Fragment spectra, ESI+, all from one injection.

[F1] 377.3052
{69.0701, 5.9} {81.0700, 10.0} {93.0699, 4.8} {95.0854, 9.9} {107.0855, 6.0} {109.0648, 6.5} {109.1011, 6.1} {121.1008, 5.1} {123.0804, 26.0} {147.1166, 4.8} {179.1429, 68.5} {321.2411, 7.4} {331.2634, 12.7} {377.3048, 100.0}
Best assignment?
Fragment formulas: 331.2634 C22H35O2+, 179.1429 C12H19O+, 123.0804 C8H11O+, 109.0648 C7H9O+, 95.0854 C7H11+, 81.0700 C6H9+. Ion formula C24H41O3+; adduct and structure open. Likely class: Fatty Acyls. (p = 0.99). Observed at 486 s.

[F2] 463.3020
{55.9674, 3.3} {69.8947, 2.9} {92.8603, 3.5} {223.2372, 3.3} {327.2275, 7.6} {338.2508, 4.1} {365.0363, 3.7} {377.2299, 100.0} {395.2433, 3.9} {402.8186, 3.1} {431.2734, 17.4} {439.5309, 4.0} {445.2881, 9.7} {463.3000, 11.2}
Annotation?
Unknown. Observed at 503 s.

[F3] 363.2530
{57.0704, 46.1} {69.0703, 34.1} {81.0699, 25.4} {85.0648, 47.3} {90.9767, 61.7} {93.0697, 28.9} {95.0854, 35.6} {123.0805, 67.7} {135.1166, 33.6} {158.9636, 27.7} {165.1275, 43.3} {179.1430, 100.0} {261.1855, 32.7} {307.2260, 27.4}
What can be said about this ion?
Fragment formulas: 179.1430 C12H19O+, 165.1275 C11H17O+, 123.0805 C8H11O+, 95.0854 C7H11+, 85.0648 C5H9O+, 57.0704 C4H9+. Ion formula C22H35O4+; adduct and structure open. (p = 0.96). Observed at 498 s.

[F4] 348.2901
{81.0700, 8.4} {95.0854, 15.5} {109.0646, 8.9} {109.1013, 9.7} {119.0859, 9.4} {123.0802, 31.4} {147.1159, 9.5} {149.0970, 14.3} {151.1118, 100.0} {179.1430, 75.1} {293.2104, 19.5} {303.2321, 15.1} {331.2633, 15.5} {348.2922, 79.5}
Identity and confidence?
Unassigned. Observed at 546 s.

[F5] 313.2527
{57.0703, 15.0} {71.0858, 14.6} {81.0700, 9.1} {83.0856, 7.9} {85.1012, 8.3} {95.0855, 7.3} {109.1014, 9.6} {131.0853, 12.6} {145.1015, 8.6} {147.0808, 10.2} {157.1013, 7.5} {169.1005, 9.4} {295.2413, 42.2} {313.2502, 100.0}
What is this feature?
Unknown. Observed at 489 s.

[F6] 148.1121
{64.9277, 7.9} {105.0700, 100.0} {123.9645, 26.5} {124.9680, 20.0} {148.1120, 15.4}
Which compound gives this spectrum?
Ion formula C10H14N+; adduct and structure open. (p = 0.99). Observed at 547 s.

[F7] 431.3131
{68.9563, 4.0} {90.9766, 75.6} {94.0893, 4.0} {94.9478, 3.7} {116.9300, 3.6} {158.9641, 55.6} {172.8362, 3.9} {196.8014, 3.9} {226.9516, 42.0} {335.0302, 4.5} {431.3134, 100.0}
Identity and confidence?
No annotation. Observed at 532 s.

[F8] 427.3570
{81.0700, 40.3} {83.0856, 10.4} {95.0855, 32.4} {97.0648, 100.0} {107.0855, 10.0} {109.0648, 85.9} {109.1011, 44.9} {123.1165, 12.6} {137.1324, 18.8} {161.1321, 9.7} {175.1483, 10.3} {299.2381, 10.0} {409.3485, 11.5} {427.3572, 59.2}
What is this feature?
Main product ions: 137.1324 C10H17+, 109.1011 C8H13+, 109.0648 C7H9O+, 97.0648 C6H9O+, 95.0855 C7H11+, 81.0700 C6H9+. C29H47O2+; most likely C29H46O2 as [M+H]+. No structure assigned. Likely class: Steroids and steroid derivatives. (p = 0.98). Observed at 516 s.
Candidates for C29H46O2 [M+H]+, with the chance of each: CCC(C=CC(C)C1CCC2C3CCC4=CC(=O)CCC4(C)C3CCC12C)C(C)CO: 7%; C=CC(O)(CCC(C)C1CCC2C3CCC4=CC(=O)CCC4(C)C3CCC12C)C(C)C: 4%; none of these: 89%

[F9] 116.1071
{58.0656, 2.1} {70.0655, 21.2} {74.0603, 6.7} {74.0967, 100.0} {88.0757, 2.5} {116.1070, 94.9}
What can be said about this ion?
Main product ions: 74.0967 C4H12N+, 70.0655 C4H8N+. Ion formula C6H14NO+; adduct and structure open. (p = 1.00). Observed at 547 s.

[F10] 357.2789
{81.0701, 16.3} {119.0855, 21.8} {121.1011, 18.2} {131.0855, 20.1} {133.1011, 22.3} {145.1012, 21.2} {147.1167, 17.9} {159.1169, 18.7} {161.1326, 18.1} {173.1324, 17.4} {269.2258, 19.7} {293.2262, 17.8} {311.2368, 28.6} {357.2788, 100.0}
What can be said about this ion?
Fragments: 311.2368 C22H31O+, 145.1012 C11H13+, 133.1011 C10H13+, 119.0855 C9H11+. Ion formula C24H37O2+; adduct and structure open. Likely class: Fatty Acyls. (p = 1.00). Observed at 530 s.

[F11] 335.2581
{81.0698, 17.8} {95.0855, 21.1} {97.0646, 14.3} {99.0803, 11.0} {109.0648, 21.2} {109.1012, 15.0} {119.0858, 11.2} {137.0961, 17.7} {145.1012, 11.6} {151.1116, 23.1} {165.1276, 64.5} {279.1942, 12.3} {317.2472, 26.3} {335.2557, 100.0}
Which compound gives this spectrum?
Not annotated. Observed at 499 s.

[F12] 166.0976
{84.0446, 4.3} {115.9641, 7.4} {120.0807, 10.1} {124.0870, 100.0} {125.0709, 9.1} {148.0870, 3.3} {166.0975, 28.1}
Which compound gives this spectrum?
Main product ions: 125.0709 C6H9N2O+, 124.0870 C6H10N3+, 84.0446 C4H6NO+. C8H12N3O+; most likely C8H11N3O as [M+H]+. No structure assigned. (p = 0.85). Observed at 553 s.

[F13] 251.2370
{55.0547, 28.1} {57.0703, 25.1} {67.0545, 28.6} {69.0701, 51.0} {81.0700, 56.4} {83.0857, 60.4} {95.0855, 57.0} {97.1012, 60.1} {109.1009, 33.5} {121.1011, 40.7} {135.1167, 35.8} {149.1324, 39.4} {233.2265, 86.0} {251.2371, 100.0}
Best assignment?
Main product ions: 233.2265 C17H29+, 97.1012 C7H13+, 95.0855 C7H11+, 83.0857 C6H11+. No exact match. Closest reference: FA 18:1 ([M+H-H2O]+ 265.2526), shifted by -14.0157 (-CH2). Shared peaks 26, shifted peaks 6. That gives C17H31O+. Observed at 488 s.

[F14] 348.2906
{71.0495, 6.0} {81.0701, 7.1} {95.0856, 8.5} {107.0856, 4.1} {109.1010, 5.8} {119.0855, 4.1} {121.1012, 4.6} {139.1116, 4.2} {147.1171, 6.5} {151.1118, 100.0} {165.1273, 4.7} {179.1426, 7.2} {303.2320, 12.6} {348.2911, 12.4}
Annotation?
Assigned ions: 303.2320 C20H31O2+, 151.1118 C10H15O+, 95.0856 C7H11+. Ion formula C22H38NO2+; adduct and structure open. (p = 0.99). Observed at 522 s.

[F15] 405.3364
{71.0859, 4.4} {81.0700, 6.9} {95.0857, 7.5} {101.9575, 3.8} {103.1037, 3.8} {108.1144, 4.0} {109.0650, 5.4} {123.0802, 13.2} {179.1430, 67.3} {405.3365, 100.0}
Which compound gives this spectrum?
Main product ions: 179.1430 C12H19O+, 123.0802 C8H11O+, 95.0857 C7H11+, 81.0700 C6H9+. Ion formula C26H45O3+; adduct and structure open. (p = 0.96). Observed at 571 s.

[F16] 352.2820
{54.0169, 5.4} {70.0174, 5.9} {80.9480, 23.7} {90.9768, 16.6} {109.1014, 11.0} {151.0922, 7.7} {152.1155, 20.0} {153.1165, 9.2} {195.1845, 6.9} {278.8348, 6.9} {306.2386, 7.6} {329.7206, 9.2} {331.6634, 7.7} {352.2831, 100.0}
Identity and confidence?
Unassigned. Observed at 524 s.

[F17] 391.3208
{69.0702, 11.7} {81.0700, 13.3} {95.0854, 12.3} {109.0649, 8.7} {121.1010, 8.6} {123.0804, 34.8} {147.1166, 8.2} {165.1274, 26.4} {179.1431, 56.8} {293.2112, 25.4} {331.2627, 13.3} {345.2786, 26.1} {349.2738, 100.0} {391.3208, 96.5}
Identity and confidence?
Fragment formulas: 349.2738 C22H37O3+, 179.1431 C12H19O+. Ion formula probably C25H43O3+. (p = 0.70). Observed at 515 s.

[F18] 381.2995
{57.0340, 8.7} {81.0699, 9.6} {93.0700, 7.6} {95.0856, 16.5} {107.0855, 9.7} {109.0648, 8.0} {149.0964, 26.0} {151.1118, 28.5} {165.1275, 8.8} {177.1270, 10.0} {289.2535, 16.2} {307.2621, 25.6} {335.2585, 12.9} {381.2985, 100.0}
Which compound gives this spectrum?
Fragment formulas: 307.2621 C20H35O2+, 151.1118 C10H15O+, 149.0964 C10H13O+. Ion formula probably C23H41O4+. (p = 0.70). Observed at 496 s.

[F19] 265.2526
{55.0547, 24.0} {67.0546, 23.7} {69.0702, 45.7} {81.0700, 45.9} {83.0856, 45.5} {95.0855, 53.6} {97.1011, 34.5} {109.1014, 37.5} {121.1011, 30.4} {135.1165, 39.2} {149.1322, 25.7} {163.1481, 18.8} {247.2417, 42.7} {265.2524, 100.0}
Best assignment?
Fragments: 95.0855 C7H11+, 81.0700 C6H9+. [M+H-H2O]+ of FA 18:1, C18H34O2; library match, given at the level the spectrum supports. The chain is known only by its carbons and double bonds. Class: fatty acid. Observed at 506 s.

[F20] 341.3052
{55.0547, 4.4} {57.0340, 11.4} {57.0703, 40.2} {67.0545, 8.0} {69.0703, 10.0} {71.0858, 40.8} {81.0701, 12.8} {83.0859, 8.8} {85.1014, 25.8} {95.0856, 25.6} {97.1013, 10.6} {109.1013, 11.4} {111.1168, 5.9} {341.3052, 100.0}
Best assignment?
Main product ions: 95.0856 C7H11+, 85.1014 C6H13+, 71.0858 C5H11+, 57.0703 C4H9+. Ion formula C21H41O3+; adduct and structure open. Likely class: Glycerolipids. (p = 1.00). Observed at 504 s.

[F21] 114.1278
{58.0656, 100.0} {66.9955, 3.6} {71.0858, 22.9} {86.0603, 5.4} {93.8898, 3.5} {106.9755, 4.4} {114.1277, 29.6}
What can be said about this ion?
Assigned ions: 71.0858 C5H11+, 58.0656 C3H8N+. Ion formula C7H16N+; adduct and structure open. (p = 0.97). Observed at 575 s.

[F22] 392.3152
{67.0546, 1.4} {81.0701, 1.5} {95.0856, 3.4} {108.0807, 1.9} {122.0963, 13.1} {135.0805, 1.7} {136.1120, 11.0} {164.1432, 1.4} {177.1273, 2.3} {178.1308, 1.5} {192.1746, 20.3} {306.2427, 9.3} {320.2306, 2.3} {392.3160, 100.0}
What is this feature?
Main product ions: 306.2427 C19H32NO2+, 192.1746 C13H22N+, 177.1273 C12H17O+, 136.1120 C9H14N+, 122.0963 C8H12N+, 95.0856 C7H11+. Ion formula C24H42NO3+; adduct and structure open. (p = 0.96). Observed at 479 s.

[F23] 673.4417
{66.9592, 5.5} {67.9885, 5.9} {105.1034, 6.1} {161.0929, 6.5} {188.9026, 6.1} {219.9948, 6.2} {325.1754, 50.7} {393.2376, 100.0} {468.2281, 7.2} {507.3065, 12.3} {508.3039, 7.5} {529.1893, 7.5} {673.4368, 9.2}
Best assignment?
No annotation. Observed at 563 s.

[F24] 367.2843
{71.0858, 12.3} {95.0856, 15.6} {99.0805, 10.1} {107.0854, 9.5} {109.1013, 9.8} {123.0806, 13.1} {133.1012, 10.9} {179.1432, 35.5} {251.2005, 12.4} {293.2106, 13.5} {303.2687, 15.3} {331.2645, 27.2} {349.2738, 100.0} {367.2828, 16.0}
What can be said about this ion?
Fragments: 349.2738 C22H37O3+, 179.1432 C12H19O+. Ion formula C22H39O4+; adduct and structure open. (p = 0.99). Observed at 533 s.

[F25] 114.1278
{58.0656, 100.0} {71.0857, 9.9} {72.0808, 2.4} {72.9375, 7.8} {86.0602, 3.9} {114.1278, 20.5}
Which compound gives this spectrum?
Fragment formulas: 71.0857 C5H11+, 58.0656 C3H8N+. Ion formula C7H16N+; adduct and structure open. (p = 0.98). Observed at 552 s.

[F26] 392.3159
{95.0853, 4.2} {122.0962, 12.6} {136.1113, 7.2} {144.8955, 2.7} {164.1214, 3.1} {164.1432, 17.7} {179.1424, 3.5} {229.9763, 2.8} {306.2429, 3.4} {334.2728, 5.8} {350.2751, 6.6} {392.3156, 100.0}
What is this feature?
Main product ions: 306.2429 C19H32NO2+, 179.1424 C12H19O+, 164.1432 C11H18N+, 136.1113 C9H14N+, 122.0962 C8H12N+, 95.0853 C7H11+. Ion formula C24H42NO3+; adduct and structure open. (p = 0.96). Observed at 518 s.

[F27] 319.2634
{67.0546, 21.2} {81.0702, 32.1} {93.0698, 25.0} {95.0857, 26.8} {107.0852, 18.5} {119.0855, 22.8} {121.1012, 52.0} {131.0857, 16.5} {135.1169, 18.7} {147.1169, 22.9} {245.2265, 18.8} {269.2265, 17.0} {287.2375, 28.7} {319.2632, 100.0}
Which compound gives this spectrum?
Main product ions: 287.2375 C20H31O+, 121.1012 C9H13+, 95.0857 C7H11+, 81.0702 C6H9+. Ion formula C21H35O2+; adduct and structure open. (p = 1.00). Observed at 527 s.

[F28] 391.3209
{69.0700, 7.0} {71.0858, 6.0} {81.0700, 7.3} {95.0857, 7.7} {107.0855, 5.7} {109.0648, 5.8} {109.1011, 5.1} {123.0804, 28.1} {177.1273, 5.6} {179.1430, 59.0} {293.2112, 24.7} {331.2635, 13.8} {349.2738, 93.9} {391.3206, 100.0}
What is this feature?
Fragment formulas: 349.2738 C22H37O3+, 293.2112 C18H29O3+, 179.1430 C12H19O+, 123.0804 C8H11O+. Ion formula probably C25H43O3+. (p = 0.70). Observed at 561 s.

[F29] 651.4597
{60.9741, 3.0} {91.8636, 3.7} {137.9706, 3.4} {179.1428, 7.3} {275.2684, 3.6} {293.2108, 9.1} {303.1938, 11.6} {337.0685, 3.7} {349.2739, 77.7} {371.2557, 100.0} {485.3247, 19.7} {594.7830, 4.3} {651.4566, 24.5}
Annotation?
No confident match or formula. Observed at 563 s.

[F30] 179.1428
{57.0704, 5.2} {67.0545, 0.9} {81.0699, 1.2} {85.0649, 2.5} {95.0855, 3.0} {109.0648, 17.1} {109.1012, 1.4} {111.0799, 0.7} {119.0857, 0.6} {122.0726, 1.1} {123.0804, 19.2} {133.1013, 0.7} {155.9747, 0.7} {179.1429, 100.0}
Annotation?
Fragments: 123.0804 C8H11O+, 109.1012 C8H13+, 109.0648 C7H9O+, 95.0855 C7H11+, 85.0649 C5H9O+, 57.0704 C4H9+. Ion formula C12H19O+; adduct and structure open. (p = 1.00). Observed at 480 s.

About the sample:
Source given for the study: environmental samples
Mass spectrometer: Q Exactive
Study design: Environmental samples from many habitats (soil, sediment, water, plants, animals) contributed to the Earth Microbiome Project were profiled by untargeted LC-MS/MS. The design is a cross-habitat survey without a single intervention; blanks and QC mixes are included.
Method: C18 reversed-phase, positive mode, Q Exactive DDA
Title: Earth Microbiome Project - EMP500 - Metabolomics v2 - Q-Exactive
